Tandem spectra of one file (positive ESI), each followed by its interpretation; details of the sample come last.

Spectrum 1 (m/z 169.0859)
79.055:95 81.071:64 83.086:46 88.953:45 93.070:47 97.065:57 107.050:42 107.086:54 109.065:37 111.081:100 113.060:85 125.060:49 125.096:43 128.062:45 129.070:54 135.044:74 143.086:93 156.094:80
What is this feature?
The ion is C9H13O3+. Retention 10.2 min.
Peak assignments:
  m/z 79.055 C6H7+
  m/z 81.071 C6H9+
  m/z 83.086 C6H11+
  m/z 93.070 C7H9+
  m/z 97.065 C6H9O+
  m/z 107.050 C7H7O+
  m/z 107.086 C8H11+
  m/z 109.065 C7H9O+
  m/z 111.081 C7H11O+
  m/z 113.060 C6H9O2+
  m/z 125.060 C7H9O2+
  m/z 125.096 C8H13O+
  m/z 135.044 C8H7O2+

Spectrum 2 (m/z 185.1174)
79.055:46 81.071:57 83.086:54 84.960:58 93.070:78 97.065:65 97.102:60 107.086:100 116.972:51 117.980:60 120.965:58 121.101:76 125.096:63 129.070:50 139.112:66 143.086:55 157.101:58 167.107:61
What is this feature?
The ion is best explained as C10H17O3+. Retention 9.9 min.
Peak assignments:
  m/z 79.055 C6H7+
  m/z 81.071 C6H9+
  m/z 83.086 C6H11+
  m/z 93.070 C7H9+
  m/z 97.065 C6H9O+
  m/z 97.102 C7H13+
  m/z 107.086 C8H11+
  m/z 121.101 C9H13+
  m/z 125.096 C8H13O+
  m/z 139.112 C9H15O+
  m/z 167.107 C10H15O2+

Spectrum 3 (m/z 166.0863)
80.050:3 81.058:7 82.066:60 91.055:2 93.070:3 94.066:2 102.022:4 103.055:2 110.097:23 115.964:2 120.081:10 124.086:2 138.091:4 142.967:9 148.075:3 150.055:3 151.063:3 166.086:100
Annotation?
The ion is C9H12NO2+. Retention 9.8 min.
Peak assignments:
  m/z 80.050 C5H6N+
  m/z 82.066 C5H8N+
  m/z 93.070 C7H9+
  m/z 110.097 C7H12N+
  m/z 120.081 C8H10N+
  m/z 138.091 C8H12NO+
  m/z 148.075 C9H10NO+
  m/z 150.055 C8H8NO2+
  m/z 166.086 C9H12NO2+ precursor

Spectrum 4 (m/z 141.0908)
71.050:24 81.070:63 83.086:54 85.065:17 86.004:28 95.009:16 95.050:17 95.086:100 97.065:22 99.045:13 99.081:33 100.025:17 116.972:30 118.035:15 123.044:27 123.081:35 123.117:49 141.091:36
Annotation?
The ion is C8H13O2+. Retention 9.9 min.
Peak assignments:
  m/z 71.050 C4H7O+
  m/z 81.070 C6H9+
  m/z 83.086 C6H11+
  m/z 85.065 C5H9O+
  m/z 95.050 C6H7O+
  m/z 95.086 C7H11+
  m/z 97.065 C6H9O+
  m/z 99.045 C5H7O2+
  m/z 99.081 C6H11O+
  m/z 123.081 C8H11O+
  m/z 141.091 C8H13O2+ precursor

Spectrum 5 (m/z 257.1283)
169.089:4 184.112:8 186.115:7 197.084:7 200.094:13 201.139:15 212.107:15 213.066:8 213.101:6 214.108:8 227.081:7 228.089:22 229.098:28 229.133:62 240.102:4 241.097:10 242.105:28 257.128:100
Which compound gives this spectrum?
The ion is C15H17N2O2+. Retention 10.1 min.
Peak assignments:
  m/z 184.112 C13H14N+
  m/z 186.115 C12H14N2+•
  m/z 197.084 C13H11NO+•
  m/z 200.094 C12H12N2O+•
  m/z 201.139 C13H17N2+
  m/z 212.107 C14H14NO+
  m/z 213.066 C12H9N2O2+
  m/z 227.081 C13H11N2O2+
  m/z 229.098 C13H13N2O2+
  m/z 229.133 C14H17N2O+
  m/z 240.102 C15H14NO2+
  m/z 241.097 C14H13N2O2+
  m/z 242.105 C14H14N2O2+•
  m/z 257.128 C15H17N2O2+ precursor

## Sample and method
Species named by the depositors: Streptomyces
Instrument: Q Exactive
Sample: extract: methanol
Dataset: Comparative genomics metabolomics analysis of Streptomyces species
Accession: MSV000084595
